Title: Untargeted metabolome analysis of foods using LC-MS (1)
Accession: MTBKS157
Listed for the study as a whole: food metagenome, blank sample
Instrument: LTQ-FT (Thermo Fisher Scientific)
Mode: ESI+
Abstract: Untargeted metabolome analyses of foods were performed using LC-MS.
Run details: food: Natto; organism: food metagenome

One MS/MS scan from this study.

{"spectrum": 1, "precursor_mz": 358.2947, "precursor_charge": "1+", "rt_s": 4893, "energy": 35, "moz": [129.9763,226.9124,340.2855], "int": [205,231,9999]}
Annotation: The ion is C20H40NO4+. Estimated probability 0.90.
